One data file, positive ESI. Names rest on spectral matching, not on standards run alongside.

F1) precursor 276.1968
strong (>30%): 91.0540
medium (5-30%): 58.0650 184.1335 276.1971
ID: Ion formula C17H26NO2+; adduct and structure open. Class: Benzene and substituted derivatives. Elutes at 3.6 min.
Peak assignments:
  58.0650 C3H8N+
  91.0540 C7H7+
  184.1335 C10H18NO2+
  276.1971 precursor

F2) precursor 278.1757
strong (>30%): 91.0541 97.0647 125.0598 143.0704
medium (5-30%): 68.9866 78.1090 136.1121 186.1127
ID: Ion formula C16H24NO3+; adduct and structure open. Class: Benzene and substituted derivatives. Elutes at 2.9 min.
Peak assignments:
  91.0541 C7H7+
  97.0647 C6H9O+
  125.0598 C7H9O2+
  136.1121 C9H14N+
  143.0704 C7H11O3+
  186.1127 C9H16NO3+
Structure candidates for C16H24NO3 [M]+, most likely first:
  C[N+](C)(CCCC(=O)CCC(=O)O)Cc1ccccc1 (in silico), p=0.14
  other, p=0.86

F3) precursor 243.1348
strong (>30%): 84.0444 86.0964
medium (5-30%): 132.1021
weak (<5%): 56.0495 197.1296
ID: Ion formula C11H19N2O4+; adduct and structure open. Class: Carboxylic acids and derivatives. Elutes at 3.6 min.
Peak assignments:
  56.0495 C3H6N+
  84.0444 C4H6NO+
  86.0964 C5H12N+
  132.1021 C6H14NO2+

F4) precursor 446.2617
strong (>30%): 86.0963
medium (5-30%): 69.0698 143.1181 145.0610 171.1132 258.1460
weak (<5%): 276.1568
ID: C19H36N5O7+; most likely C19H35N5O7 as [M+H]+. No structure assigned. Class: Polypeptides. Elutes at 3.4 min.
Peak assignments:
  69.0698 C5H9+
  86.0963 C5H12N+
  143.1181 C7H15N2O+
  145.0610 C5H9N2O3+
  171.1132 C8H15N2O2+

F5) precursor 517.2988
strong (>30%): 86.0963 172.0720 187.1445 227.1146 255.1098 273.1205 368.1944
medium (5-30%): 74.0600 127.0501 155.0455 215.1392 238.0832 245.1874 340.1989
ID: C22H41N6O8+; most likely C22H40N6O8 as [M+H]+. No structure assigned. Elutes at 4.0 min.
Peak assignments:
  74.0600 C3H8NO+
  86.0963 C5H12N+
  127.0501 C5H7N2O2+
  155.0455 C6H7N2O3+
  172.0720 C6H10N3O3+
  187.1445 C9H19N2O2+
  215.1392 C10H19N2O3+
  227.1146 C9H15N4O3+
  238.0832 C12H14O5+•
  255.1098 C12H17NO5+•
  273.1205 C12H19NO6+•

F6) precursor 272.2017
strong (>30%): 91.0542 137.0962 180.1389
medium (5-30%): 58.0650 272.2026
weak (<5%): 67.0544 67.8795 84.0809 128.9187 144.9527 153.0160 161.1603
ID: Ion formula C18H26NO+; adduct and structure open. Class: Benzene and substituted derivatives. Elutes at 4.2 min.
Peak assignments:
  58.0650 C3H8N+
  84.0809 C5H10N+
  91.0542 C7H7+
  137.0962 C9H13O+
  180.1389 C11H18NO+
  272.2026 precursor

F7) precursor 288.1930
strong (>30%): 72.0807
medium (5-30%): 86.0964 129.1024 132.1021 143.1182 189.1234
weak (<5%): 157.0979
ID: C13H26N3O4+; most likely C13H25N3O4 as [M+H]+. No structure assigned. Class: Polypeptides. Elutes at 3.3 min.
Peak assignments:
  72.0807 C4H10N+
  86.0964 C5H12N+
  129.1024 C6H13N2O+
  132.1021 C6H14NO2+
  143.1182 C7H15N2O+
  189.1234 C8H17N2O3+
Structure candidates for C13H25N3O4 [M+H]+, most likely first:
  Val-Gly-Ile, CCC(C)C(NC(=O)CNC(=O)C(N)C(C)C)C(=O)O, p=0.36
  Val-Gly-Leu, CC(C)CC(NC(=O)CNC(=O)C(N)C(C)C)C(=O)O, p=0.09
  other, p=0.55

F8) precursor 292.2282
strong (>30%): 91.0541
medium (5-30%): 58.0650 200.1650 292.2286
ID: C18H30NO2+; most likely C18H30NO2 as [M]+. No structure assigned. Class: Benzene and substituted derivatives. Elutes at 4.2 min.
Peak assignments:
  58.0650 C3H8N+
  91.0541 C7H7+
  200.1650 C11H22NO2+
  292.2286 precursor
Structure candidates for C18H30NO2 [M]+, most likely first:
  C[N+](C)(CCCCCCCCC(=O)O)Cc1ccccc1 (in silico), p=0.13
  other, p=0.87

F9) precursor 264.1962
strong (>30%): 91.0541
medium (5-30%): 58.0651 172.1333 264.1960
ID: C16H26NO2+; most likely C16H26NO2 as [M]+. No structure assigned. Elutes at 3.9 min.
Peak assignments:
  58.0651 C3H8N+
  91.0541 C7H7+
  172.1333 C9H18NO2+
  264.1960 precursor
Structure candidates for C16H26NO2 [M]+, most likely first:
  C[N+](C)(CCCCCCC(=O)O)Cc1ccccc1 (in silico), p=0.18
  other, p=0.82

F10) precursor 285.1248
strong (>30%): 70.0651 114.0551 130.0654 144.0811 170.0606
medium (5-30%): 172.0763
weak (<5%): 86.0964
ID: Ion formula C16H17N2O3+; adduct and structure open. Elutes at 3.5 min.
Peak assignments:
  70.0651 C4H8N+
  114.0551 C5H8NO2+
  130.0654 C9H8N+
  144.0811 C10H10N+
  170.0606 C11H8NO+
  172.0763 C11H10NO+
Structure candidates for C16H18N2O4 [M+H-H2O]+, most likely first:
  O=C(O)C1CCCN1C(=O)C(O)Cc1c[nH]c2ccccc12 (in silico), p=0.13
  other, p=0.87

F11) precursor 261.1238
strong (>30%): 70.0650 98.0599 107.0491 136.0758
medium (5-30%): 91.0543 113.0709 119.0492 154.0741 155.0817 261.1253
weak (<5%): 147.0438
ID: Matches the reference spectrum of cyclo(tyrosyl-prolyl). Formula C14H16N2O3, ion [M+H]+, structure O=C1C(Cc2ccc(O)cc2)N=C(O)C2CCCN12. Compound class: Organic acids and derivatives > Carboxylic acids and derivatives. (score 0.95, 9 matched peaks). Elutes at 2.8 min.
Peak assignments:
  70.0650 C4H8N+ pyrrolinium (proline/pyrrolidine immonium)
  98.0599 C5H8NO+
  107.0491 C7H7O+ hydroxybenzyl
  113.0709 C5H9N2O+
  119.0492 C8H7O+
  136.0758 C8H10NO+ tyrosine immonium
  147.0438 C9H7O2+
  155.0817 C7H11N2O2+ (piece *C1N=C(O)C2CCCN2C1=O)
  261.1253 precursor

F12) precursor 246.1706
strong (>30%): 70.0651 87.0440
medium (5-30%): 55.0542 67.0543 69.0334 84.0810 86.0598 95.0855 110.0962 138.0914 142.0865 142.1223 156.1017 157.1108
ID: Ion formula C12H24NO4+; adduct and structure open. Elutes at 3.8 min.
Peak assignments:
  55.0542 C4H7+
  67.0543 C5H7+
  69.0334 C4H5O+
  70.0651 C4H8N+
  84.0810 C5H10N+
  86.0598 C4H8NO+
  87.0440 C4H7O2+
  95.0855 C7H11+
  110.0962 C7H12N+
  142.0865 C7H12NO2+
  142.1223 C8H16NO+
  156.1017 C8H14NO2+

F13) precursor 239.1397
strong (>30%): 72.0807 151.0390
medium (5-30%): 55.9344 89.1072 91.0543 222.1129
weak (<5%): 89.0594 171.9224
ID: C12H19N2O3+; most likely C12H18N2O3 as [M+H]+. No structure assigned. Elutes at 2.9 min.
Peak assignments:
  72.0807 C4H10N+
  89.1072 C4H13N2+
  91.0543 C7H7+
  151.0390 C8H7O3+
  222.1129 C12H16NO3+
Structure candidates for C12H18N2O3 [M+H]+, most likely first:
  COc1cc(C(=O)NCCCCN)ccc1O (in silico), p=0.21
  other, p=0.79

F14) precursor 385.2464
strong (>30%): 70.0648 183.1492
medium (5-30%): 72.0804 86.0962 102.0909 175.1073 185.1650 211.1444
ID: C18H33N4O5+; most likely C18H32N4O5 as [M+H]+. No structure assigned. Elutes at 3.1 min.
Peak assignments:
  70.0648 C4H8N+
  72.0804 C4H10N+
  86.0962 C5H12N+
  102.0909 C5H12NO+
  175.1073 C7H15N2O3+
  183.1492 C10H19N2O+
  185.1650 C10H21N2O+
  211.1444 C11H19N2O2+
Structure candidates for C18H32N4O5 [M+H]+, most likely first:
  CCC(C)C(NC(=O)C1CCCN1)C(=O)NC(C(=O)NCC(=O)O)C(C)C (in silico), p=0.14
  CC(C)CC(NC(=O)C1CCCN1)C(=O)NC(C(=O)NCC(=O)O)C(C)C (in silico), p=0.07
  other, p=0.79

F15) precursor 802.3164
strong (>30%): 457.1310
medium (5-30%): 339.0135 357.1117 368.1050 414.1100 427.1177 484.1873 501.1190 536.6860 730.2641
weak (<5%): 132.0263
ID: No annotation. Elutes at 2.8 min.

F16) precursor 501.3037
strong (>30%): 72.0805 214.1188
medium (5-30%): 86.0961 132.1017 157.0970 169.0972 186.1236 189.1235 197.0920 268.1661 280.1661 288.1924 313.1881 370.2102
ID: Ion formula C22H41N6O7+; adduct and structure open. This ion alone may not settle the call. Elutes at 3.9 min.
Peak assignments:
  72.0805 C4H10N+
  86.0961 C5H12N+
  132.1017 C6H14NO2+
  157.0970 C7H13N2O2+
  169.0972 C8H13N2O2+
  186.1236 C8H16N3O2+
  189.1235 C8H17N2O3+
  197.0920 C9H13N2O3+
  214.1188 C9H16N3O3+
  268.1661 C13H22N3O3+
  280.1661 C14H22N3O3+
  288.1924 C13H26N3O4+
  313.1881 C16H27NO5+•

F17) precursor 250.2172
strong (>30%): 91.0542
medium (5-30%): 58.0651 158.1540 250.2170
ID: C16H28NO+; most likely C16H27NO as [M+H]+. No structure assigned. Class: Benzene and substituted derivatives. Elutes at 3.9 min.
Peak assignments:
  58.0651 C3H8N+
  91.0542 C7H7+
  158.1540 C9H20NO+
  250.2170 precursor

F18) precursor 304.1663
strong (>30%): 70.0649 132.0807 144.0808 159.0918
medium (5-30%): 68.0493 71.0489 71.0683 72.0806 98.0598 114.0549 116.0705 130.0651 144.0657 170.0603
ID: C16H22N3O3+; most likely C16H21N3O3 as [M+H]+. No structure assigned. Class: Carboxylic acids and derivatives. Elutes at 3.4 min.
Peak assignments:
  68.0493 C4H6N+
  70.0649 C4H8N+
  71.0489 C4H7O+
  72.0806 C4H10N+
  98.0598 C5H8NO+
  114.0549 C5H8NO2+
  116.0705 C5H10NO2+
  130.0651 C9H8N+
  132.0807 C9H10N+
  144.0657 C6H10NO3+
  144.0808 C10H10N+
  159.0918 C10H11N2+
  170.0603 C11H8NO+
Structure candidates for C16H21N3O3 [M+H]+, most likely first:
  tryptophylvaline, CC(C)C(NC(=O)C(N)Cc1c[nH]c2ccccc12)C(=O)O, p=0.16
  CCCC(NC(=O)C(N)Cc1c[nH]c2ccccc12)C(=O)O (in silico), p=0.05
  COC(=O)C(C)(C)NC(=O)C(N)Cc1c[nH]c2ccccc12 (in silico), p=0.03
  other, p=0.76

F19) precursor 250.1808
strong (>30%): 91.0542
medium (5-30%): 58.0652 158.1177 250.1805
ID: C15H24NO2+; most likely C15H24NO2 as [M]+. No structure assigned. Class: Benzene and substituted derivatives. Elutes at 3.3 min.
Peak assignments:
  58.0652 C3H8N+
  91.0542 C7H7+
  158.1177 C8H16NO2+
  250.1805 precursor
Structure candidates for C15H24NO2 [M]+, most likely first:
  C[N+](C)(CCCCCC(=O)O)Cc1ccccc1 (in silico), p=0.23
  other, p=0.77

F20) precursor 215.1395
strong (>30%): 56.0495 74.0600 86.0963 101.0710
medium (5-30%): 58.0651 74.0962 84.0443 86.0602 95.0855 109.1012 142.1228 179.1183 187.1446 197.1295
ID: Ion formula C10H19N2O3+; adduct and structure open. Elutes at 3.9 min.
Peak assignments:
  56.0495 C3H6N+
  58.0651 C3H8N+
  74.0600 C3H8NO+
  74.0962 C4H12N+
  84.0443 C4H6NO+
  86.0602 C4H8NO+
  86.0963 C5H12N+
  95.0855 C7H11+
  101.0710 C4H9N2O+
  109.1012 C8H13+
  142.1228 C8H16NO+
  179.1183 C10H15N2O+
  187.1446 C9H19N2O2+

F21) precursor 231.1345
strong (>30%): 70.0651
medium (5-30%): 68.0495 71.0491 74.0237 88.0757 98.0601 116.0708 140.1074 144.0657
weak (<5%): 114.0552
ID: Ion formula C10H19N2O4+; adduct and structure open. Elutes at 3.4 min.
Peak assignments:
  68.0495 C4H6N+
  70.0651 C4H8N+
  71.0491 C4H7O+
  74.0237 C2H4NO2+
  88.0757 C4H10NO+
  98.0601 C5H8NO+
  116.0708 C5H10NO2+
  140.1074 C8H14NO+
  144.0657 C6H10NO3+
Structure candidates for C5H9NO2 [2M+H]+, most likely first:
  norcoronamic acid, CC1CC1(N)C(=O)O, p=0.05
  Allylglycine, C=CCC(N)C(=O)O, p=0.04
  2-amino-3-methylbut-3-enoic acid, C=C(C)C(N)C(=O)O, p=0.04
  1-Aminocyclobutanecarboxylic acid, NC1(C(=O)O)CCC1, p=0.04
  other, p=0.83

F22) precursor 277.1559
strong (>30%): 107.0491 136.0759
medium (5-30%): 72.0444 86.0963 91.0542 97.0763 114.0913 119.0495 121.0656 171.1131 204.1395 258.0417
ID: Cyclo(Tyr-Leu), C15H20N2O3, [M+H]+, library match (level 2). SMILES CC(C)CC1NC(=O)C(Cc2ccc(O)cc2)NC1=O Isomers are not excluded. Class: Organic acids and derivatives > Carboxylic acids and derivatives. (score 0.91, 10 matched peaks). Elutes at 3.5 min.
Peak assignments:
  72.0444 C3H6NO+
  86.0963 C5H12N+
  91.0542 C7H7+
  107.0491 C7H7O+
  114.0913 C6H12NO+
  119.0495 C8H7O+
  121.0656 C8H9O+
  136.0759 C8H10NO+
  171.1131 C8H15N2O2+

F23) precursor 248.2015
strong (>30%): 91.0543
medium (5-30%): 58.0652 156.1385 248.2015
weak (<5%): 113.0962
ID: C16H26NO+; most likely C16H26NO as [M]+. No structure assigned. Class: Benzene and substituted derivatives. Elutes at 3.9 min.
Peak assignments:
  58.0652 C3H8N+
  91.0543 C7H7+
  113.0962 C7H13O+
  156.1385 C9H18NO+
  248.2015 precursor
Structure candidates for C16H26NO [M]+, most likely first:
  CC(=O)CCCCC[N+](C)(C)Cc1ccccc1 (in silico), p=0.23
  other, p=0.77

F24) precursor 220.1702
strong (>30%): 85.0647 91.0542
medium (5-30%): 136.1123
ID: Ion formula C14H22NO+; adduct and structure open. Elutes at 2.8 min.
Peak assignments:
  85.0647 C5H9O+
  91.0542 C7H7+
  136.1123 C9H14N+
Structure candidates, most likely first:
  CC(=O)CCC[N+](C)(C)Cc1ccccc1 as [M]+ (in silico), p=0.14
  5-[benzyl(ethyl)amino]pentan-2-one, CCN(CCCC(C)=O)Cc1ccccc1 as [M+H]+, p=0.12
  other, p=0.74

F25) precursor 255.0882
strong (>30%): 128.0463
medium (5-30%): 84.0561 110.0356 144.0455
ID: Unknown. Elutes at 4.1 min.

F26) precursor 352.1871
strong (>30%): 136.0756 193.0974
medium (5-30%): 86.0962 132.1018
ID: C17H26N3O5+; most likely C17H25N3O5 as [M+H]+. No structure assigned. Elutes at 3.4 min.
Peak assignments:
  86.0962 C5H12N+
  132.1018 C6H14NO2+
  136.0756 C8H10NO+
  193.0974 C10H13N2O2+
Structure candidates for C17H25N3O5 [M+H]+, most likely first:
  Gly-Tyr-Ile, CCC(C)C(NC(=O)C(Cc1ccc(O)cc1)NC(=O)CN)C(=O)O, p=0.11
  Gly-Tyr-Leu, CC(C)CC(NC(=O)C(Cc1ccc(O)cc1)NC(=O)CN)C(=O)O, p=0.10
  other, p=0.79

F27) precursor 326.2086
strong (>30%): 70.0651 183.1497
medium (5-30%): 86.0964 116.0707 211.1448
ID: C16H28N3O4+; most likely C16H27N3O4 as [M+H]+. No structure assigned. Elutes at 3.0 min.
Peak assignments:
  70.0651 C4H8N+
  86.0964 C5H12N+
  116.0707 C5H10NO2+
  183.1497 C10H19N2O+
  211.1448 C11H19N2O2+
Structure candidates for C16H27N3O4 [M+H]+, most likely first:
  Pro-Ile-Pro, CCC(C)C(NC(=O)C1CCCN1)C(=O)N1CCCC1C(=O)O, p=0.15
  Ile-Pro-Pro, CCC(C)C(N)C(=O)N1CCCC1C(=O)N1CCCC1C(=O)O, p=0.08
  Pro-Leu-Pro, CC(C)CC(NC(=O)C1CCCN1)C(=O)N1CCCC1C(=O)O, p=0.07
  other, p=0.70

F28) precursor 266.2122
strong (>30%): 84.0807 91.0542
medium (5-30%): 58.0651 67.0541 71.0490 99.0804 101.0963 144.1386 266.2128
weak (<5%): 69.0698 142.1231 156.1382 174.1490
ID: Ion formula C16H28NO2+; adduct and structure open. Class: Benzene and substituted derivatives. Elutes at 4.0 min.
Peak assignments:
  58.0651 C3H8N+
  67.0541 C5H7+
  69.0698 C5H9+
  71.0490 C4H7O+
  84.0807 C5H10N+
  91.0542 C7H7+
  99.0804 C6H11O+
  101.0963 C6H13O+
  142.1231 C8H16NO+
  144.1386 C8H18NO+
  156.1382 C9H18NO+
  266.2128 precursor
Structure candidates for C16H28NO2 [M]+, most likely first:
  COC(CCCC[N+](C)(C)Cc1ccccc1)OC (in silico), p=0.12
  other, p=0.88

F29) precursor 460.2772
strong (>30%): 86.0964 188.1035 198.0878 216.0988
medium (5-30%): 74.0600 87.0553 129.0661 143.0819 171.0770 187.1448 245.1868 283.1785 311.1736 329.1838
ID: C20H38N5O7+; most likely C20H37N5O7 as [M+H]+. No structure assigned. Elutes at 3.9 min.
Peak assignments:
  74.0600 C3H8NO+
  86.0964 C5H12N+
  87.0553 C3H7N2O+
  129.0661 C5H9N2O2+
  143.0819 C6H11N2O2+
  171.0770 C7H11N2O3+
  187.1448 C9H19N2O2+
  188.1035 C7H14N3O3+
  198.0878 C8H12N3O3+
  245.1868 C12H25N2O3+
  283.1785 C15H25NO4+•

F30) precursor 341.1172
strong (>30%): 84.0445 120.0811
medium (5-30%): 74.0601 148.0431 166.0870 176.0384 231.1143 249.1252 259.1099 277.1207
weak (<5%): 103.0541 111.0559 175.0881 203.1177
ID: C15H21N2O5S+; most likely C15H20N2O5S as [M+H]+. No structure assigned. Class: Carboxylic acids and derivatives. Elutes at 3.6 min.
Peak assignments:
  74.0601 C3H8NO+
  84.0445 C4H6NO+
  111.0559 C5H7N2O+
  120.0811 C8H10N+
  148.0431 C5H10NO2S+
  166.0870 C9H12NO2+
  176.0384 C6H10NO3S+
  203.1177 C12H15N2O+
Structure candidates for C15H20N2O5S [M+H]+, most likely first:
  CS(=O)CCC(NC=O)C(=O)NC(Cc1ccccc1)C(=O)O (in silico), p=0.21
  other, p=0.79

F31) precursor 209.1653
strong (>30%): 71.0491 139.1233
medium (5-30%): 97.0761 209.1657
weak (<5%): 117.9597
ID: C12H21N2O+; most likely C12H20N2O as [M+H]+. No structure assigned. Elutes at 4.0 min.
Peak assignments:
  71.0491 C4H7O+
  97.0761 C5H9N2+
  139.1233 C8H15N2+
  209.1657 precursor
Structure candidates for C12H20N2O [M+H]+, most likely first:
  CCc1c(C(C)C)ncn1CC1(O)CC1, p=0.11
  other, p=0.89

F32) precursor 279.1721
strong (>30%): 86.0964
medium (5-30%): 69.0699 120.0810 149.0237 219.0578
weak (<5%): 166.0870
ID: C15H23N2O3+; most likely C15H22N2O3 as [M+H]+. No structure assigned. Class: Carboxylic acids and derivatives. Elutes at 3.7 min.
Peak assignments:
  69.0699 C5H9+
  86.0964 C5H12N+
  120.0810 C8H10N+
  149.0237 C8H5O3+
Structure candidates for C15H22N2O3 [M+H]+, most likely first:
  H-Ile-Phe, CCC(C)C(N)C(=O)NC(Cc1ccccc1)C(=O)O, p=0.17
  H-Leu-Phe-OH, CC(C)CC(N)C(=O)NC(Cc1ccccc1)C(=O)O, p=0.06
  other, p=0.77

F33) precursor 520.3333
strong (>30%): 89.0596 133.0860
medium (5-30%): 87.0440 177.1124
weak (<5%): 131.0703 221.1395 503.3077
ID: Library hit: undecaethylene glycol; C22H46O12; [M+NH4]+; C(COCCOCCOCCOCCO)OCCOCCOCCOCCOCCOCCO. Compound class: Organic oxygen compounds / Organooxygen compounds. Elutes at 4.0 min.
Peak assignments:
  87.0440 C4H7O2+
  89.0596 C4H9O2+ (piece *CCOCCO)
  131.0703 C6H11O3+
  133.0860 C6H13O3+ (piece *CCOCCOCCO)
  177.1124 C8H17O4+ (piece *CCOCCOCCOCCO)
  503.3077 C22H47O12+

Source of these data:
Organism or sample type: Burkholderia
Acquired on: Orbitrap ID-X
Run details: genotype: empty vector control; method: Orbitrap ID-X LC-MS/MS; extract: butanol
Dataset: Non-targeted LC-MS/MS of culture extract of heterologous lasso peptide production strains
